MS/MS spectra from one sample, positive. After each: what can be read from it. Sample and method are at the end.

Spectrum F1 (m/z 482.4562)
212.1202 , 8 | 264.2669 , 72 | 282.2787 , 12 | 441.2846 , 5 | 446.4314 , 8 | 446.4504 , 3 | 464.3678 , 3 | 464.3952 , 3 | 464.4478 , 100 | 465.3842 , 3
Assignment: Lipid: Cer 18:1;O2/12:0 (C30H59NO3, [M+H]+). Retention 330 s.
Annotated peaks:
  264.2669 = C18H34N+
  282.2787 = C18H36NO+
  446.4314 = C30H56NO+
  464.4478 = C30H58NO2+

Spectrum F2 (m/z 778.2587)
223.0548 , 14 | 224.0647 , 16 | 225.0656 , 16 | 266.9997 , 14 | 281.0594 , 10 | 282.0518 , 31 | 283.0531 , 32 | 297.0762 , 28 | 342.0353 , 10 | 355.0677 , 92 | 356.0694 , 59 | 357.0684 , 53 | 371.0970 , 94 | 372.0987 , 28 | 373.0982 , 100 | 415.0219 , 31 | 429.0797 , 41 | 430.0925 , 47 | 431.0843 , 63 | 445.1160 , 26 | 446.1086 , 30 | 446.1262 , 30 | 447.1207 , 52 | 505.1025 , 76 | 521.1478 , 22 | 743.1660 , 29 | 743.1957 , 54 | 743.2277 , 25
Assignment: No annotation. Retention 333 s.

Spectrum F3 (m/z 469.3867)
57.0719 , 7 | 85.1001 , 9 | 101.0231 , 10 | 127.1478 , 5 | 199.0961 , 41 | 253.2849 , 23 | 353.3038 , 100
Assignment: Ion formula C28H53O5+; adduct and structure open. This ion alone may not settle the call. Confidence 0.95. Retention 345 s.
Annotated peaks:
  85.1001 = C6H13+
  101.0231 = C4H5O3+
  127.1478 = C9H19+
  199.0961 = C10H15O4+
  353.3038 = C22H41O3+

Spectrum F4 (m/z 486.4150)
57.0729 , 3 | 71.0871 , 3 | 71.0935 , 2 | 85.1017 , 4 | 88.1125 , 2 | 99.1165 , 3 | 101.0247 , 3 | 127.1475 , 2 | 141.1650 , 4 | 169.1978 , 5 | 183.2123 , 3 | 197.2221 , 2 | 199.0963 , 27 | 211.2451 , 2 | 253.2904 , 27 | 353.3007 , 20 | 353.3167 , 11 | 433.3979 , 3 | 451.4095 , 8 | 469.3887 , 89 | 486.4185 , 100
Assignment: Likely formula C28H52O5 ([M+NH4]+, ion C28H56NO5+). Confidence 0.95. Retention 359 s.
Annotated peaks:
  85.1017 = C6H13+
  199.0963 = C10H15O4+
  253.2904 = C18H37+
  353.3007 = C22H41O3+
  353.3167 = C26H41+
  469.3887 = C28H53O5+
  486.4185 = C28H56NO5+ precursor

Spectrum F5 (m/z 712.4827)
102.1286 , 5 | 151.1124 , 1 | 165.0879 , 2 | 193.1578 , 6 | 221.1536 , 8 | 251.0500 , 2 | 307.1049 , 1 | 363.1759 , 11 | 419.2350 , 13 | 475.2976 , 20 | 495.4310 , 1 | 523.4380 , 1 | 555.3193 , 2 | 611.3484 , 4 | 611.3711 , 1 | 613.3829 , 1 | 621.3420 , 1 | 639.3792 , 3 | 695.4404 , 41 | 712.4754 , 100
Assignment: No confident match or formula. Retention 361 s.

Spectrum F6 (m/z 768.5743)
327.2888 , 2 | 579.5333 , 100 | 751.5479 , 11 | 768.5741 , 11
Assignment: Likely formula C40H79O10P ([M+NH4]+, ion C40H83NO10P+). Likely class: Glycerophospholipids. Confidence 0.98. Retention 379 s.
Annotated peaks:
  579.5333 = C37H71O4+
  751.5479 = C40H80O10P+
  768.5741 = C40H83NO10P+ precursor

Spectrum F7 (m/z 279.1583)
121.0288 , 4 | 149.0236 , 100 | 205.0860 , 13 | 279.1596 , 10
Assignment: Likely formula C16H22O4 ([M+H]+, ion C16H23O4+). Likely class: Benzene and substituted derivatives. Confidence 0.90. Retention 401 s.
Ranked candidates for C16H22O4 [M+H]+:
  Dibutyl phthalate, CCCCOC(=O)c1ccccc1C(=O)OCCCC 0.32
  Butyl isobutyl phthalate, CCCCOC(=O)c1ccccc1C(=O)OCC(C)C 0.09
  Octyl hydrogen phthalate, CCCCCCCCOC(=O)c1ccccc1C(=O)O 0.08
  Diisobutyl phthalate, CC(C)COC(=O)c1ccccc1C(=O)OCC(C)C 0.08
  1-O-ethyl 2-O-(2-ethylbutyl) benzene-1,2-dicarboxylate, CCOC(=O)c1ccccc1C(=O)OCC(CC)CC (in silico) 0.03
  not listed 0.40
Annotated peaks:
  121.0288 = C7H5O2+
  149.0236 = C8H5O3+
  205.0860 = C12H13O3+
  279.1596 = C16H23O4+ precursor

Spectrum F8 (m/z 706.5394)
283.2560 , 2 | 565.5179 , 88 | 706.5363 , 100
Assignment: Lipid: PE 33:0 (C38H76NO8P, [M+H]+). Retention 422 s.
Annotated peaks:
  565.5179 = C36H69O4+
  706.5363 = C38H77NO8P+ precursor

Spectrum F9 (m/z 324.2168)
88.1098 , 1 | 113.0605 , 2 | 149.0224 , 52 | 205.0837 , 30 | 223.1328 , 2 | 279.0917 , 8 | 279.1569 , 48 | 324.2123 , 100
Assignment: Ion formula C18H30NO4+; adduct and structure open. Confidence 0.98. Retention 474 s.
Annotated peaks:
  149.0224 = C8H5O3+
  223.1328 = C13H19O3+
  279.1569 = C16H23O4+
  324.2123 = C18H30NO4+ precursor

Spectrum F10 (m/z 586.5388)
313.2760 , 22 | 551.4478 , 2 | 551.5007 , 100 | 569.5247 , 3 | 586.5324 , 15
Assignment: Ion formula C35H72NO5+; adduct and structure open. Likely class: Glycerolipids. Confidence 1.00. Retention 478 s.
Annotated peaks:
  551.5007 = C35H67O4+
  586.5324 = C35H72NO5+ precursor

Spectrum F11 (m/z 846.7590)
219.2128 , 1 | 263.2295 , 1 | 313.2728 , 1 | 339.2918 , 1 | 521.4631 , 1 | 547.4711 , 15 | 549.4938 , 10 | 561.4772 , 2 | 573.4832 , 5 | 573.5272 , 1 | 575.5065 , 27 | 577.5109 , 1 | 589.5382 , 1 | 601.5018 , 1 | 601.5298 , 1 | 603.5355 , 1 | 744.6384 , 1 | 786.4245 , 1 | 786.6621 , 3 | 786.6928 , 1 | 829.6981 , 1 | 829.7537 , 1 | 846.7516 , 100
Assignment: Likely formula C53H96O6 ([M+NH4]+, ion C53H100NO6+). Likely class: Glycerolipids. Confidence 0.95. Retention 613 s.
Annotated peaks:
  547.4711 = C35H63O4+
  573.4832 = C37H65O4+
  575.5065 = C37H67O4+
  589.5382 = C35H73O6+
  846.7516 = C53H100NO6+ precursor

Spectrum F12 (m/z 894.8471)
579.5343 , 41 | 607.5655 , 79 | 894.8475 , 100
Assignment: Likely formula C56H108O6 ([M+NH4]+, ion C56H112NO6+). Likely class: Glycerolipids. Confidence 0.99. Retention 667 s.
Annotated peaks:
  579.5343 = C37H71O4+
  607.5655 = C39H75O4+
  894.8475 = C56H112NO6+ precursor

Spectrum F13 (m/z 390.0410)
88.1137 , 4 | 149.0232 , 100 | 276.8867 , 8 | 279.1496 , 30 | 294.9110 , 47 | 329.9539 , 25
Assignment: Not annotated. Retention 708 s.

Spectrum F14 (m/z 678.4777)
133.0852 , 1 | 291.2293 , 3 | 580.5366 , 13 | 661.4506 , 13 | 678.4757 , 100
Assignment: Likely formula C35H64O11 ([M+NH4]+, ion C35H68NO11+). Confidence 0.98. Retention 719 s.
Ranked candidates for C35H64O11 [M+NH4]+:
  CCCCCCCCCc1ccc(OCCOCCOCCOCCOCCOCCOCCOCCOCCOCCO)cc1 0.30
  CCCCCCCCCc1ccccc1OCCOCCOCCOCCOCCOCCOCCOCCOCCOCCO 0.07
  CCC(C)CCC(CC)c1ccc(OCCOCCOCCOCCOCCOCCOCCOCCOCCOCCO)cc1 0.07
  CC(C)CCCCCCc1ccc(OCCOCCOCCOCCOCCOCCOCCOCCOCCOCCO)cc1 0.06
  CCCCCCC(C)(C)c1ccc(OCCOCCOCCOCCOCCOCCOCCOCCOCCOCCO)cc1 0.06
  not listed 0.44
Annotated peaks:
  133.0852 = C6H13O3+
  291.2293 = C19H31O2+
  661.4506 = C35H65O11+
  678.4757 = C35H68NO11+ precursor

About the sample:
Organism: Mus musculus
Run details: run type: standard; strain: C57BL/6; material: lipid standards
Data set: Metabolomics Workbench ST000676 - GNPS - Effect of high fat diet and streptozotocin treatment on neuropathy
